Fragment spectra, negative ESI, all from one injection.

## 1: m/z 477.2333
57.0345 [2]; 59.0137 [100] C2H3O2-; 71.0137 [35] C3H3O2-; 73.0294 [14] C3H5O2-; 83.0137 [6] C4H3O2-; 85.0294 [21] C4H5O2-; 87.0089 [3]; 89.0243 [5] C3H5O3-; 95.0138 [3]; 99.0088 [6] C4H3O3-; 101.0243 [23] C4H5O3-; 103.0399 [3]; 113.0243 [16] C5H5O3-; 125.0238 [3]; 143.0349 [4]; 159.0295 [3]; 161.0454 [12] C6H9O5-; 289.1652 [29] C14H25O6- loss of C8H12O5; 435.2228 [55] C20H35O10- loss of C2H2O; 436.2289 [3]; 477.2343 [8] C22H37O11- precursor
-> Ion formula C22H37O11-; adduct and structure open. Class: Prenol lipids. (p = 1.00).

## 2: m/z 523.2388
59.0137 [100] C2H3O2-; 71.0137 [37] C3H3O2-; 73.0294 [14] C3H5O2-; 83.0136 [6] C4H3O2-; 85.0294 [15] C4H5O2-; 87.0088 [5] C3H3O3-; 89.0243 [10] C3H5O3-; 90.9334 [4]; 99.0086 [7] C4H3O3-; 101.0241 [24] C4H5O3-; 113.0240 [14] C5H5O3-; 115.9204 [17]; 116.9201 [8]; 116.9282 [7]; 117.9189 [9]; 118.9268 [4]; 125.0241 [4] C6H5O3-; 161.0451 [13] C6H9O5-; 289.1651 [14] C14H25O6-; 435.2231 [57] C20H35O10- loss of C3H4O3; 477.2336 [43] C22H37O11- loss of CH2O2; 487.1165 [5]
-> Ion formula C23H39O13-; adduct and structure open. (p = 1.00).

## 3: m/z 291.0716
55.0187 [7] C3H3O-; 57.0345 [9] C3H5O-; 58.0059 [2]; 59.0137 [54] C2H3O2-; 69.0346 [8] C4H5O-; 71.0138 [34] C3H3O2-; 72.9929 [3] C2HO3-; 73.0292 [3] C3H5O2-; 85.0293 [27] C4H5O2-; 87.0083 [2]; 89.0243 [32] C3H5O3-; 97.0293 [10] C5H5O2- loss of C6H10O7; 99.0087 [2] C4H3O3- loss of C7H12O6; 100.9773 [1]; 101.0240 [5] C4H5O3- loss of C7H10O6; 111.0085 [8] C5H3O3- loss of C6H12O6; 113.0243 [20] C5H5O3- loss of C6H10O6; 131.0347 [2]; 141.0190 [57] C6H5O4- loss of C5H10O5; 149.0449 [2] C5H9O5- loss of C6H6O4; 159.0293 [5] C6H7O5- loss of C5H8O4; 291.0716 [100] C11H15O9- precursor
-> Likely formula C11H16O9 ([M-H]-, ion C11H15O9-). (p = 1.00).

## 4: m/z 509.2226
59.0138 [100] C2H3O2-; 71.0137 [8] C3H3O2-; 73.0293 [4] C3H5O2-; 85.0293 [6] C4H5O2-; 87.0087 [12] C3H3O3-; 89.0242 [4]; 99.9256 [2]; 101.0242 [7] C4H5O3-; 113.0239 [5] C5H5O3-; 114.0555 [4]; 125.0600 [3]; 127.0015 [9]; 135.0444 [2]; 241.0499 [2]; 325.1075 [9]; 351.0874 [16]; 353.1041 [3]; 403.1972 [21] C19H31O9- loss of C3H6O4; 421.2068 [12] C19H33O10- loss of C3H4O3; 463.2194 [3]; 466.1494 [17]; 467.2248 [2]
-> Ion formula C22H37O13-; adduct and structure open. (p = 0.94).

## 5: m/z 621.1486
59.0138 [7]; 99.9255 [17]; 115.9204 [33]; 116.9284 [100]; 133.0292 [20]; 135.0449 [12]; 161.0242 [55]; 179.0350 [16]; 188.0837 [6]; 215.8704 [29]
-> No confident match or formula.

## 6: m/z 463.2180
59.0138 [100] C2H3O2-; 71.0137 [8] C3H3O2-; 73.0294 [3]; 85.0293 [6] C4H5O2-; 87.0086 [5] C3H3O3-; 101.0241 [4] C4H5O3-; 113.0241 [7] C5H5O3-; 123.0447 [2]; 135.0450 [5] C8H7O2-; 161.0457 [2]; 165.0191 [3]; 285.0404 [3]; 287.0459 [5]; 289.1660 [2]; 301.0709 [3]; 403.1965 [5] C19H31O9- loss of C2H4O2; 421.2073 [7] C19H33O10- loss of C2H2O
-> Likely formula C21H36O11 ([M-H]-, ion C21H35O11-). Class: Fatty Acyls. (p = 0.94).

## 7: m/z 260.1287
58.0298 [5] C2H4NO-; 95.0137 [6] C5H3O2- loss of C10H15NO; 99.0087 [8] C4H3O3- loss of C11H15N; 135.0444 [2] C8H7O2- loss of C7H11NO; 149.0605 [4] C9H9O2- loss of C6H9NO; 165.0918 [5] C10H13O2- loss of C5H5NO; 174.0553 [10] C10H8NO2- loss of C5H10O; 188.0715 [6] C11H10NO2- loss of C4H8O; 189.0790 [7] C11H11NO2-•; 198.0557 [9] C12H8NO2- loss of C3H10O; 201.0927 [5] C13H13O2- loss of C2H5NO; 202.0509 [14] C11H8NO3- loss of C4H10; 212.0712 [7] C13H10NO2- loss of C2H8O; 213.0783 [4] C13H11NO2-•; 216.0665 [13] C12H10NO3- loss of C3H8; 217.0739 [29] C12H11NO3-•; 227.0946 [10] C14H13NO2-•; 231.0898 [3] C13H13NO3-•; 232.1340 [4] C14H18NO2- loss of CO; 233.1173 [3] C14H17O3- loss of HCN; 242.1183 [19] C15H16NO2- loss of H2O; 260.1287 [100] C15H18NO3- precursor
-> Likely formula C15H19NO3 ([M-H]-, ion C15H18NO3-). (p = 0.99).
Structure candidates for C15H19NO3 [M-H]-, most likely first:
Lepidamine, CC1CC(=O)C(N)=C2C(=O)C(=O)C3C(C3(C)C)C21C (0.21)
CCCCC1=C(c2ccc(O)c(O)c2)C(=NO)CC1 (0.03)
not listed (0.76)

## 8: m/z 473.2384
59.0138 [100] C2H3O2-; 69.0345 [5] C4H5O-; 71.0137 [36] C3H3O2-; 73.0294 [20] C3H5O2-; 83.0136 [6] C4H3O2-; 85.0294 [15] C4H5O2-; 87.0450 [7] C4H7O2-; 89.0243 [12] C3H5O3-; 95.0136 [3]; 99.0085 [6] C4H3O3-; 99.9256 [7]; 101.0241 [26] C4H5O3-; 113.0240 [14] C5H5O3-; 115.9203 [7]; 116.9284 [9]; 119.0347 [4]; 161.0451 [7] C6H9O5-; 269.1744 [4]; 387.2393 [7]; 413.2174 [11] C21H33O8- loss of C2H4O2; 431.2280 [15] C21H35O9- loss of C2H2O; 473.2384 [95] C23H37O10- precursor
-> Ion formula C23H37O10-; adduct and structure open. Class: Prenol lipids. (p = 0.99).

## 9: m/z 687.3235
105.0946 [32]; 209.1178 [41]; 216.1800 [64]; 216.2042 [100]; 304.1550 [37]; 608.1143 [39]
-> Unknown.

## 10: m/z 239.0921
57.0345 [3]; 69.0345 [3]; 81.0343 [2]; 83.0138 [2]; 93.0710 [5] C7H9- loss of C5H6O5; 95.0500 [3]; 111.0814 [4] C7H11O- loss of C5H4O4; 125.0243 [3]; 127.0762 [7] C7H11O2- loss of C5H4O3; 137.0607 [15] C8H9O2- loss of C4H6O3; 141.0193 [7] C6H5O4- loss of C6H10O; 155.0712 [100] C8H11O3- loss of C4H4O2; 156.0745 [4]; 239.0925 [17] C12H15O5- precursor
-> Likely formula C12H16O5 ([M-H]-, ion C12H15O5-). (p = 0.99).
Structure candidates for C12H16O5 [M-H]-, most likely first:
Cc1cc(O)c(C(=O)CCC(C)(C)O)c(=O)o1 (in silico) (0.07)
pentan-3-yl 4-hydroxy-6-methyl-2-oxopyran-3-carboxylate, CCC(CC)OC(=O)c1c(O)cc(C)oc1=O (0.04)
Cc1cc(O)c(C(=O)CC(O)C(C)C)c(=O)o1 (in silico) (0.03)
not listed (0.86)

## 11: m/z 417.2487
55.0187 [5] C3H3O-; 57.0345 [6] C3H5O-; 59.0137 [89] C2H3O2-; 71.0137 [100] C3H3O2-; 72.9929 [6] C2HO3-; 73.0294 [25] C3H5O2-; 83.0137 [11] C4H3O2-; 85.0293 [39] C4H5O2-; 87.0085 [4] C3H3O3-; 89.0242 [50] C3H5O3-; 95.0136 [6] C5H3O2-; 99.0086 [14] C4H3O3-; 101.0241 [65] C4H5O3-; 113.0241 [36] C5H5O3-; 119.0345 [22] C4H7O4-; 125.0238 [3]; 130.0870 [3]; 143.0342 [6] C6H7O4-; 159.0290 [5] C6H7O5-; 161.0451 [32] C6H9O5-; 179.0557 [9] C6H11O6-; 417.2481 [19] C21H37O8- precursor
-> Ion formula C21H37O8-; adduct and structure open. Class: Prenol lipids. (p = 1.00).

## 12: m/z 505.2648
59.0137 [100] C2H3O2-; 71.0136 [10] C3H3O2-; 85.0294 [2]; 89.0243 [3]; 101.0244 [5] C4H5O3-; 113.0240 [4] C5H5O3-; 119.0347 [3]; 161.0450 [4] C6H9O5-; 255.1970 [2]; 300.0270 [4]; 399.2370 [19] C21H35O7- loss of C3H6O4; 417.2495 [20] C21H37O8- loss of C3H4O3; 418.2487 [3]; 459.2608 [8]
-> Ion formula C24H41O11-; adduct and structure open. (p = 0.99).
